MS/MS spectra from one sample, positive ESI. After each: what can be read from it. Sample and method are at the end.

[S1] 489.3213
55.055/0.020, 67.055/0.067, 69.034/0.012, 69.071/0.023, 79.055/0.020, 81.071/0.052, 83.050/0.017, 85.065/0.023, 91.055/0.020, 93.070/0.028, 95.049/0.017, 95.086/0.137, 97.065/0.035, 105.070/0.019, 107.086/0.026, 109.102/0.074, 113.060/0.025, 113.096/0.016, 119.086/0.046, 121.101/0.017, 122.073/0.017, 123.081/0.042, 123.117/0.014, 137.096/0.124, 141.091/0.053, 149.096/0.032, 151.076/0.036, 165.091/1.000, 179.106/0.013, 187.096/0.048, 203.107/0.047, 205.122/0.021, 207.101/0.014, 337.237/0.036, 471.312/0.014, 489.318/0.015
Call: Ion formula C29H45O6+; adduct and structure open. Likely class: Prenol lipids. Estimated probability 0.99. CE 27.5.
Fragment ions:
- 67.055 C5H7+
- 81.071 C6H9+
- 95.086 C7H11+
- 109.102 C8H13+
- 119.086 C9H11+
- 123.081 C8H11O+
- 137.096 C9H13O+
- 141.091 C8H13O2+
- 165.091 C10H13O2+
- 187.096 C9H15O4+
- 203.107 C13H15O2+
- 489.318 precursor

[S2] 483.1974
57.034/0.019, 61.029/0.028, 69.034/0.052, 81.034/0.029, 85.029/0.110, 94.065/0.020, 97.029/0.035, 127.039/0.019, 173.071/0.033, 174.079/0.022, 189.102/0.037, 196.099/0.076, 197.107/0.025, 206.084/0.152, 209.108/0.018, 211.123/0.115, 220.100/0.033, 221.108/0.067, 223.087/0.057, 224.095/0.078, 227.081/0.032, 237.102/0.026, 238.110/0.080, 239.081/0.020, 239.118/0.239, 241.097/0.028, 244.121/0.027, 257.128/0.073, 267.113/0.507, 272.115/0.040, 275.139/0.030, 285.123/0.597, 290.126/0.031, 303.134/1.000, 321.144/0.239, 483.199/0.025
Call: C22H31N2O10+; most likely C22H30N2O10 as [M+H]+. No structure assigned. Estimated probability 0.93. CE 27.5.
Fragment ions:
- 69.034 C4H5O+
- 85.029 C4H5O2+
- 206.084 C14H10N2+•
- 211.123 C14H15N2+
- 221.108 C15H13N2+
- 223.087 C14H11N2O+
- 239.118 C15H15N2O+
- 285.123 C16H17N2O3+
- 303.134 C16H19N2O4+
- 483.199 precursor

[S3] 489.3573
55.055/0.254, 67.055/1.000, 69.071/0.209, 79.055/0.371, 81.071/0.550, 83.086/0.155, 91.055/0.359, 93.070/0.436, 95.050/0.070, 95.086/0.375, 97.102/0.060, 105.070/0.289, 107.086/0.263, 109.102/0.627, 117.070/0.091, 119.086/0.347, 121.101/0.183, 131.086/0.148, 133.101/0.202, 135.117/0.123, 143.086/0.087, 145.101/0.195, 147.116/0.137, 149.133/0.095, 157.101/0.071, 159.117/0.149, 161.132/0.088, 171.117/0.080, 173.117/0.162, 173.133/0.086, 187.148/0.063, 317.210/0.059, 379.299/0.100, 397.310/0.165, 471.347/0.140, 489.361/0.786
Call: Ion formula C30H49O5+; adduct and structure open. Estimated probability 1.00. CE 27.5.
Fragment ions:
- 55.055 C4H7+
- 67.055 C5H7+
- 69.071 C5H9+
- 79.055 C6H7+
- 81.071 C6H9+
- 83.086 C6H11+
- 91.055 C7H7+
- 93.070 C7H9+
- 95.050 C6H7O+
- 95.086 C7H11+
- 97.102 C7H13+
- 105.070 C8H9+
- 107.086 C8H11+
- 109.102 C8H13+
- 117.070 C9H9+
- 119.086 C9H11+
- 121.101 C9H13+
- 131.086 C10H11+
- 133.101 C10H13+
- 135.117 C10H15+
- 143.086 C11H11+
- 145.101 C11H13+
- 149.133 C11H17+
- 157.101 C12H13+
- 159.117 C12H15+
- 161.132 C12H17+
- 171.117 C13H15+
- 173.117 C9H17O3+
- 173.133 C13H17+
- 187.148 C14H19+
- 471.347 C30H47O4+ (loss of H2O)
- 489.361 precursor

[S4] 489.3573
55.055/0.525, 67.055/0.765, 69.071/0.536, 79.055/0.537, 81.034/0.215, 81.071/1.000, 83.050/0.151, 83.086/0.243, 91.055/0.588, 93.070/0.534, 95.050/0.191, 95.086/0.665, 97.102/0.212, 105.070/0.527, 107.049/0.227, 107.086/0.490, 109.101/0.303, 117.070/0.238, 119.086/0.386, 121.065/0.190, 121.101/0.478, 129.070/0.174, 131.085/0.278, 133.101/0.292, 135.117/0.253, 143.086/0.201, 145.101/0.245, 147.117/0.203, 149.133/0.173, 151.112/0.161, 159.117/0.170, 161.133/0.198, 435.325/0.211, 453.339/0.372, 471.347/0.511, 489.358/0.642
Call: Ion formula C30H49O5+; adduct and structure open. Estimated probability 0.99. CE 27.5.
Fragment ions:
- 55.055 C4H7+
- 67.055 C5H7+
- 69.071 C5H9+
- 79.055 C6H7+
- 81.034 C5H5O+
- 81.071 C6H9+
- 83.050 C5H7O+
- 83.086 C6H11+
- 91.055 C7H7+
- 93.070 C7H9+
- 95.050 C6H7O+
- 95.086 C7H11+
- 97.102 C7H13+
- 105.070 C8H9+
- 107.049 C7H7O+
- 107.086 C8H11+
- 109.101 C8H13+
- 117.070 C9H9+
- 119.086 C9H11+
- 121.065 C8H9O+
- 121.101 C9H13+
- 129.070 C10H9+
- 131.085 C10H11+
- 133.101 C10H13+
- 135.117 C10H15+
- 143.086 C11H11+
- 145.101 C11H13+
- 147.117 C11H15+
- 149.133 C11H17+
- 151.112 C10H15O+
- 159.117 C12H15+
- 161.133 C12H17+
- 471.347 C30H47O4+ (loss of H2O)
- 489.358 precursor

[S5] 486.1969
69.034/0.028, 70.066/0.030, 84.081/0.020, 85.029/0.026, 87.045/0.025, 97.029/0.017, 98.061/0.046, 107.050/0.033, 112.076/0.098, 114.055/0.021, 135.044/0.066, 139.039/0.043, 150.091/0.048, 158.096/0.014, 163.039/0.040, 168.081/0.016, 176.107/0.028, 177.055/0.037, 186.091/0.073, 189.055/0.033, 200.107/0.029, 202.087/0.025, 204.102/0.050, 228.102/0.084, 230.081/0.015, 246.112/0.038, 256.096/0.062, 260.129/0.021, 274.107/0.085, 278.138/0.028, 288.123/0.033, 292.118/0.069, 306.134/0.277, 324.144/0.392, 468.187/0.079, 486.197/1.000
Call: Ion formula C22H32NO11+; adduct and structure open. Estimated probability 0.99. CE 27.5.
Fragment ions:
- 69.034 C4H5O+
- 70.066 C4H8N+
- 84.081 C5H10N+
- 85.029 C4H5O2+
- 87.045 C4H7O2+
- 97.029 C5H5O2+
- 98.061 C5H8NO+
- 107.050 C7H7O+
- 112.076 C6H10NO+
- 114.055 C5H8NO2+
- 135.044 C8H7O2+
- 139.039 C7H7O3+
- 150.091 C9H12NO+
- 163.039 C9H7O3+
- 168.081 C12H10N+
- 176.107 C11H14NO+
- 177.055 C10H9O3+
- 186.091 C12H12NO+
- 189.055 C11H9O3+
- 200.107 C13H14NO+
- 202.087 C12H12NO2+
- 204.102 C12H14NO2+
- 228.102 C14H14NO2+
- 246.112 C14H16NO3+
- 256.096 C15H14NO3+
- 260.129 C15H18NO3+
- 274.107 C15H16NO4+
- 288.123 C16H18NO4+
- 292.118 C15H18NO5+
- 306.134 C16H20NO5+
- 324.144 C16H22NO6+
- 468.187 C22H30NO10+ (loss of H2O)
- 486.197 precursor

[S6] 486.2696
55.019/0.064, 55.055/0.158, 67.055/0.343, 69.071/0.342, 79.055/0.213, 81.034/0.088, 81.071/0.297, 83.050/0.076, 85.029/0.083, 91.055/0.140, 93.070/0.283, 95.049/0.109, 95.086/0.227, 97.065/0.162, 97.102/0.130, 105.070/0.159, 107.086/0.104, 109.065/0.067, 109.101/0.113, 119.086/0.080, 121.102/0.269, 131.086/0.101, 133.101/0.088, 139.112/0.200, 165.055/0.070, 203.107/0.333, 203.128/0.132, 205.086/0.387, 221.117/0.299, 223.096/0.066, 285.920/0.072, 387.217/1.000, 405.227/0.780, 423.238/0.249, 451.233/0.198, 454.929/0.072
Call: C24H40NO9+; most likely C24H36O9 as [M+NH4]+. No structure assigned. Estimated probability 0.97. CE 27.5.
Fragment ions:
- 55.019 C3H3O+
- 55.055 C4H7+
- 67.055 C5H7+
- 69.071 C5H9+
- 79.055 C6H7+
- 81.034 C5H5O+
- 81.071 C6H9+
- 83.050 C5H7O+
- 85.029 C4H5O2+
- 91.055 C7H7+
- 93.070 C7H9+
- 95.049 C6H7O+
- 95.086 C7H11+
- 97.065 C6H9O+
- 97.102 C7H13+
- 105.070 C8H9+
- 107.086 C8H11+
- 109.065 C7H9O+
- 109.101 C8H13+
- 119.086 C9H11+
- 121.102 C9H13+
- 131.086 C10H11+
- 133.101 C10H13+
- 139.112 C9H15O+
- 165.055 C9H9O3+
- 203.107 C13H15O2+
- 203.128 C10H19O4+
- 205.086 C12H13O3+
- 221.117 C13H17O3+
- 223.096 C12H15O4+
- 387.217 C23H31O5+ (loss of CH9NO4)
- 405.227 C23H33O6+ (loss of CH7NO3)
- 423.238 C23H35O7+ (loss of CH5NO2)
- 451.233 C24H35O8+ (loss of H2O + NH3)

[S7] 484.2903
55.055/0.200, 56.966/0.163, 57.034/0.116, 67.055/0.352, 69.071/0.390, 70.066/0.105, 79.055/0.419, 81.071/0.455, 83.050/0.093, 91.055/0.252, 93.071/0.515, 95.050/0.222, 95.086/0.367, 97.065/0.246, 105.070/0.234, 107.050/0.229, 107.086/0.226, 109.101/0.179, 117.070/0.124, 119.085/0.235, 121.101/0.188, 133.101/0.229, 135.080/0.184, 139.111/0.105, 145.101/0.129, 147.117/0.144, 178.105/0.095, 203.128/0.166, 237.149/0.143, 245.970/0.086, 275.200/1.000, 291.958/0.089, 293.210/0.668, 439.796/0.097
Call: Ion formula C25H42NO8+; adduct and structure open. Estimated probability 1.00. CE 27.5.
Candidates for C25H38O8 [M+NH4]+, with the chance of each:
- Androsterone glucuronide, CC12CCC3C(CCC4CC(OC5OC(C(=O)O)C(O)C(O)C5O)CCC43C)C1CCC2=O: 0.14
- something else: 0.86
Fragment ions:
- 55.055 C4H7+
- 57.034 C3H5O+
- 67.055 C5H7+
- 69.071 C5H9+
- 79.055 C6H7+
- 81.071 C6H9+
- 83.050 C5H7O+
- 91.055 C7H7+
- 93.071 C7H9+
- 95.050 C6H7O+
- 95.086 C7H11+
- 97.065 C6H9O+
- 105.070 C8H9+
- 107.050 C7H7O+
- 107.086 C8H11+
- 109.101 C8H13+
- 117.070 C9H9+
- 119.085 C9H11+
- 121.101 C9H13+
- 133.101 C10H13+
- 135.080 C9H11O+
- 139.111 C9H15O+
- 145.101 C11H13+
- 147.117 C11H15+
- 203.128 C10H19O4+
- 237.149 C14H21O3+
- 275.200 C18H27O2+

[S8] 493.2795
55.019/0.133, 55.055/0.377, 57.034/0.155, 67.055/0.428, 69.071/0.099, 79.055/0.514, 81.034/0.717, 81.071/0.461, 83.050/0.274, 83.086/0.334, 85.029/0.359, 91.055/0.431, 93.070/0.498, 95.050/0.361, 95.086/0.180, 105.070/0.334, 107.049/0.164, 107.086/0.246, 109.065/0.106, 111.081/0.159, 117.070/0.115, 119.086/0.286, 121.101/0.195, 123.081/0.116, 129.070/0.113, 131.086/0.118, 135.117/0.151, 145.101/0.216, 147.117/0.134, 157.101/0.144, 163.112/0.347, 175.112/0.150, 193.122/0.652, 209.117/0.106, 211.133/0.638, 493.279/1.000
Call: Ion formula probably C27H41O8+. Estimated probability 0.81. CE 27.5.
Fragment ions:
- 55.019 C3H3O+
- 55.055 C4H7+
- 57.034 C3H5O+
- 67.055 C5H7+
- 69.071 C5H9+
- 79.055 C6H7+
- 81.034 C5H5O+
- 81.071 C6H9+
- 83.050 C5H7O+
- 83.086 C6H11+
- 85.029 C4H5O2+
- 91.055 C7H7+
- 93.070 C7H9+
- 95.050 C6H7O+
- 95.086 C7H11+
- 105.070 C8H9+
- 107.049 C7H7O+
- 107.086 C8H11+
- 109.065 C7H9O+
- 111.081 C7H11O+
- 117.070 C9H9+
- 119.086 C9H11+
- 121.101 C9H13+
- 123.081 C8H11O+
- 129.070 C10H9+
- 131.086 C10H11+
- 135.117 C10H15+
- 145.101 C11H13+
- 147.117 C11H15+
- 157.101 C12H13+
- 163.112 C11H15O+
- 175.112 C12H15O+
- 193.122 C12H17O2+
- 209.117 C12H17O3+
- 211.133 C12H19O3+
- 493.279 precursor

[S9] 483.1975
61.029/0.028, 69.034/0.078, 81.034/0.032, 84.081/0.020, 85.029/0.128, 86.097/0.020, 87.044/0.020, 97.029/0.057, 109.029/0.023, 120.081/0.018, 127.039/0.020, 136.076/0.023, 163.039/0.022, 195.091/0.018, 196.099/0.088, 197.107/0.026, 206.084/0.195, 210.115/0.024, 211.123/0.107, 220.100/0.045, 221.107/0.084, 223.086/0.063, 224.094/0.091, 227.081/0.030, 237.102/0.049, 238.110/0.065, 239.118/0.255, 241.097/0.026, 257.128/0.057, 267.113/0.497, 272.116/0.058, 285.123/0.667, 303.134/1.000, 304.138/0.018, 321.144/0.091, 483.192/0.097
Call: C22H31N2O10+; most likely C22H30N2O10 as [M+H]+. No structure assigned. Estimated probability 0.93. CE 27.5.
Fragment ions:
- 69.034 C4H5O+
- 85.029 C4H5O2+
- 97.029 C5H5O2+
- 206.084 C14H10N2+•
- 211.123 C14H15N2+
- 237.102 C15H13N2O+
- 239.118 C15H15N2O+
- 257.128 C15H17N2O2+
- 285.123 C16H17N2O3+
- 303.134 C16H19N2O4+

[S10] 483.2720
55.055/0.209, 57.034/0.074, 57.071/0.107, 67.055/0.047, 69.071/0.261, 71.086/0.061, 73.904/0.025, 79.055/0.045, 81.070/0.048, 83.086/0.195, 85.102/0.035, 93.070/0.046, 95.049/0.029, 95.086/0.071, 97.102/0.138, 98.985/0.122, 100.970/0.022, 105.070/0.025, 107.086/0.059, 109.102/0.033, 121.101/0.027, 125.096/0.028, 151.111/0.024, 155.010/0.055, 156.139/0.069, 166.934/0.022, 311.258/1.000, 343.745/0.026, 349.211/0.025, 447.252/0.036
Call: C22H44O9P+; most likely C22H43O9P as [M+H]+. No structure assigned. Likely class: Glycerophospholipids. Estimated probability 0.97. CE 27.5.
Fragment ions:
- 55.055 C4H7+
- 57.034 C3H5O+
- 57.071 C4H9+
- 67.055 C5H7+
- 69.071 C5H9+
- 71.086 C5H11+
- 79.055 C6H7+
- 81.070 C6H9+
- 83.086 C6H11+
- 93.070 C7H9+
- 95.086 C7H11+
- 97.102 C7H13+
- 98.985 H4O4P+
- 107.086 C8H11+
- 155.010 C3H8O5P+
- 311.258 C19H35O3+

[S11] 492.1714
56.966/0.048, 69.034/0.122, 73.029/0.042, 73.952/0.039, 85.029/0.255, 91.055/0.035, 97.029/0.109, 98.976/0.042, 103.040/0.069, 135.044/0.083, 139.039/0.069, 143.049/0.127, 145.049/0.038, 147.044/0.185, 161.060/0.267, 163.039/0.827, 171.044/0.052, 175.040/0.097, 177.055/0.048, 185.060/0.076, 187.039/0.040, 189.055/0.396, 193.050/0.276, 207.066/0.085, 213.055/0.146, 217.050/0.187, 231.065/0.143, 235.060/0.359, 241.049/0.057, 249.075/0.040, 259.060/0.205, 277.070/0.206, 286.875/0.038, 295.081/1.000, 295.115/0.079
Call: C20H30NO13+; most likely C20H26O13 as [M+NH4]+. No structure assigned. Estimated probability 0.99. CE 27.5.
Fragment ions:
- 69.034 C4H5O+
- 73.029 C3H5O2+
- 85.029 C4H5O2+
- 97.029 C5H5O2+
- 103.040 C4H7O3+
- 135.044 C8H7O2+
- 139.039 C7H7O3+
- 143.049 C10H7O+
- 147.044 C9H7O2+
- 161.060 C10H9O2+
- 163.039 C9H7O3+
- 171.044 C11H7O2+
- 175.040 C10H7O3+
- 177.055 C10H9O3+
- 185.060 C12H9O2+
- 187.039 C11H7O3+
- 189.055 C11H9O3+
- 193.050 C10H9O4+
- 207.066 C11H11O4+
- 213.055 C13H9O3+
- 217.050 C12H9O4+
- 231.065 C13H11O4+
- 241.049 C14H9O4+
- 259.060 C14H11O5+
- 295.081 C14H15O7+

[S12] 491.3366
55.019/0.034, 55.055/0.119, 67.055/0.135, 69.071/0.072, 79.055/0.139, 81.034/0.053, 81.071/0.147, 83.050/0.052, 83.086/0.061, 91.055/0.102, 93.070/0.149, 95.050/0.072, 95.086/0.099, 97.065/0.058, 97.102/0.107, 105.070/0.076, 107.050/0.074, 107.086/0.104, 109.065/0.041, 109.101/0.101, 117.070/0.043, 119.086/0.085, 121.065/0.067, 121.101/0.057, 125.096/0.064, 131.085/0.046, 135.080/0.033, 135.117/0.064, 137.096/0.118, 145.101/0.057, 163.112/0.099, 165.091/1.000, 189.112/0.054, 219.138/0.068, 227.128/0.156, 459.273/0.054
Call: Ion formula probably C29H47O6+. Likely class: Prenol lipids. Estimated probability 0.83. CE 27.5.
Fragment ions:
- 55.055 C4H7+
- 67.055 C5H7+
- 69.071 C5H9+
- 79.055 C6H7+
- 81.034 C5H5O+
- 81.071 C6H9+
- 83.050 C5H7O+
- 83.086 C6H11+
- 91.055 C7H7+
- 93.070 C7H9+
- 95.050 C6H7O+
- 95.086 C7H11+
- 97.065 C6H9O+
- 97.102 C7H13+
- 105.070 C8H9+
- 107.050 C7H7O+
- 107.086 C8H11+
- 109.065 C7H9O+
- 109.101 C8H13+
- 117.070 C9H9+
- 119.086 C9H11+
- 121.065 C8H9O+
- 121.101 C9H13+
- 125.096 C8H13O+
- 131.085 C10H11+
- 135.117 C10H15+
- 137.096 C9H13O+
- 145.101 C11H13+
- 163.112 C11H15O+
- 165.091 C10H13O2+
- 189.112 C9H17O4+
- 219.138 C14H19O2+
- 227.128 C12H19O4+

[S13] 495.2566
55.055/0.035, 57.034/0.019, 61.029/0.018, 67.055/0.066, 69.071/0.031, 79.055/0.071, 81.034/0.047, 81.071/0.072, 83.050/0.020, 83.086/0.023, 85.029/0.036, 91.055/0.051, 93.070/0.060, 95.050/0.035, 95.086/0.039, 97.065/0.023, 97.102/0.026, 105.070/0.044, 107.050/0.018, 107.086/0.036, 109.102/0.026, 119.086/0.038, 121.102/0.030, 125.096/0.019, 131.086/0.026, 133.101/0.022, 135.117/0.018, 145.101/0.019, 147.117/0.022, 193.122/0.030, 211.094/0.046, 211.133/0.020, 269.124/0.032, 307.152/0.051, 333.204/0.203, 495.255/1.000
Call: C24H40NaO9+; most likely C24H40O9 as [M+Na]+. No structure assigned. Estimated probability 0.95. CE 27.5.
Fragment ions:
- 55.055 C4H7+
- 57.034 C3H5O+
- 61.029 C2H5O2+
- 67.055 C5H7+
- 69.071 C5H9+
- 79.055 C6H7+
- 81.034 C5H5O+
- 81.071 C6H9+
- 83.050 C5H7O+
- 83.086 C6H11+
- 85.029 C4H5O2+
- 91.055 C7H7+
- 93.070 C7H9+
- 95.050 C6H7O+
- 95.086 C7H11+
- 97.065 C6H9O+
- 97.102 C7H13+
- 105.070 C8H9+
- 107.050 C7H7O+
- 107.086 C8H11+
- 109.102 C8H13+
- 119.086 C9H11+
- 121.102 C9H13+
- 125.096 C8H13O+
- 131.086 C10H11+
- 133.101 C10H13+
- 135.117 C10H15+
- 145.101 C11H13+
- 147.117 C11H15+
- 193.122 C12H17O2+
- 211.094 C9H16NaO4+
- 211.133 C12H19O3+
- 269.124 C10H21O8+
- 307.152 C15H24NaO5+
- 333.204 C18H30NaO4+
- 495.255 precursor

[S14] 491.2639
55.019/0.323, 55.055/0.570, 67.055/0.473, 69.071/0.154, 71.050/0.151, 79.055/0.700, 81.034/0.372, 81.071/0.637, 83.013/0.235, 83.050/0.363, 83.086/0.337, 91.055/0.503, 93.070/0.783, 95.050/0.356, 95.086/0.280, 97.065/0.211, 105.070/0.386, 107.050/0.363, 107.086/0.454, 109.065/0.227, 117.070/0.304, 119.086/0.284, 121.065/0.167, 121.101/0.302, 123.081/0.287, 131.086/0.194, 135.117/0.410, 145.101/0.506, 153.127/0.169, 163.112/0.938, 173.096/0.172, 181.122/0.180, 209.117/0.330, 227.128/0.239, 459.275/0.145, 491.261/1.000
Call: Unassigned. CE 27.5.

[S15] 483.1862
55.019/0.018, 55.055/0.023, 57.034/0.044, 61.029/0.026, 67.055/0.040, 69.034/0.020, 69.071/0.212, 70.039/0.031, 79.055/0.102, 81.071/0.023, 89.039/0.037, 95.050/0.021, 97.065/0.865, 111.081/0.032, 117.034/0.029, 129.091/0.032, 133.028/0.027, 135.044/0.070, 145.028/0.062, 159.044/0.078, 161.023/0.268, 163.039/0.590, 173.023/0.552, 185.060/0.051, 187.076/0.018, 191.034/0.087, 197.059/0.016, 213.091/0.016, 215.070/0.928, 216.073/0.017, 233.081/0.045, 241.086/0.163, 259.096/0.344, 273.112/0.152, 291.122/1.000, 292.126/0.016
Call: C23H31O11+; most likely C23H30O11 as [M+H]+. No structure assigned. Estimated probability 0.92. CE 27.5.
Fragment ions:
- 57.034 C3H5O+
- 67.055 C5H7+
- 69.071 C5H9+
- 79.055 C6H7+
- 97.065 C6H9O+
- 135.044 C8H7O2+
- 145.028 C9H5O2+
- 159.044 C10H7O2+
- 161.023 C9H5O3+
- 163.039 C9H7O3+
- 185.060 C12H9O2+
- 191.034 C10H7O4+
- 215.070 C13H11O3+
- 233.081 C13H13O4+
- 241.086 C15H13O3+
- 259.096 C15H15O4+
- 273.112 C16H17O4+
- 291.122 C16H19O5+

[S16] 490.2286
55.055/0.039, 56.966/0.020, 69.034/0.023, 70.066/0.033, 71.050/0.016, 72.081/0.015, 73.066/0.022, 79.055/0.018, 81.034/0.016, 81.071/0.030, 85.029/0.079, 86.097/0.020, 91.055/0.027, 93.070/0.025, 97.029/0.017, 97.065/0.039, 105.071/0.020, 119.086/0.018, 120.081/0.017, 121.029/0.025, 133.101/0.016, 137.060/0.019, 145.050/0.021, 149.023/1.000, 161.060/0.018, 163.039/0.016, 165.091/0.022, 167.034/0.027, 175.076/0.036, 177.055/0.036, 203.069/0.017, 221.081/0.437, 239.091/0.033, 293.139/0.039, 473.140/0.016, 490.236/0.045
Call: C22H36NO11+; most likely C22H32O11 as [M+NH4]+. No structure assigned. Estimated probability 0.94. CE 27.5.
Fragment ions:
- 85.029 C4H5O2+
- 149.023 C8H5O3+
- 221.081 C12H13O4+

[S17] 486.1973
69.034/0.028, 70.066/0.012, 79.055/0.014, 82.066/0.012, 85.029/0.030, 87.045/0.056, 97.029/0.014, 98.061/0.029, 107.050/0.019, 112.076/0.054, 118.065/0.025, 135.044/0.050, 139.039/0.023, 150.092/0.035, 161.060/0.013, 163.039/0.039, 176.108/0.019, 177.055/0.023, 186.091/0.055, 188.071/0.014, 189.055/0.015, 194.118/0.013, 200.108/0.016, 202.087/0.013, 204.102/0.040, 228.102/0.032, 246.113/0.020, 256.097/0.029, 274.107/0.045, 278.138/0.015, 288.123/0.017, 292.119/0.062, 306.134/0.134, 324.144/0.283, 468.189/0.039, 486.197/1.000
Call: C22H32NO11+; most likely C22H31NO11 as [M+H]+. No structure assigned. Estimated probability 0.95. CE 27.5.
Fragment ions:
- 69.034 C4H5O+
- 70.066 C4H8N+
- 79.055 C6H7+
- 82.066 C5H8N+
- 85.029 C4H5O2+
- 87.045 C4H7O2+
- 97.029 C5H5O2+
- 98.061 C5H8NO+
- 107.050 C7H7O+
- 112.076 C6H10NO+
- 118.065 C8H8N+
- 135.044 C8H7O2+
- 139.039 C7H7O3+
- 150.092 C9H12NO+
- 161.060 C10H9O2+
- 163.039 C9H7O3+
- 176.108 C11H14NO+
- 177.055 C10H9O3+
- 186.091 C12H12NO+
- 188.071 C11H10NO2+
- 189.055 C11H9O3+
- 194.118 C11H16NO2+
- 200.108 C13H14NO+
- 202.087 C12H12NO2+
- 204.102 C12H14NO2+
- 228.102 C14H14NO2+
- 246.113 C14H16NO3+
- 256.097 C15H14NO3+
- 274.107 C15H16NO4+
- 288.123 C16H18NO4+
- 292.119 C15H18NO5+
- 306.134 C16H20NO5+
- 324.144 C16H22NO6+
- 468.189 C22H30NO10+ (loss of H2O)
- 486.197 precursor

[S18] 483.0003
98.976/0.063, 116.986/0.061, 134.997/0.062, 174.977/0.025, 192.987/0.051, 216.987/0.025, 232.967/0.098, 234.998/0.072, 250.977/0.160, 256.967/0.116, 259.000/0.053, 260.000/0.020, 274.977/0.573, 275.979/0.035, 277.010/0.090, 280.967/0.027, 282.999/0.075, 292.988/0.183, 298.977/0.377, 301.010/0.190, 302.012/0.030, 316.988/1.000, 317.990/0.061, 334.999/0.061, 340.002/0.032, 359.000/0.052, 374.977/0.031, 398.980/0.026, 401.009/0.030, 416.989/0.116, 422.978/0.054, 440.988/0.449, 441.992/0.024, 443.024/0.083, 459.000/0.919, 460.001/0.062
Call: Unknown. CE 27.5.

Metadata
Species named by the depositors: Hydrangea macrophylla
MS platform: Q Exactive
Title: Reference metabolome of Hydrangea macrophylla, several tissues, redundant spectra removed
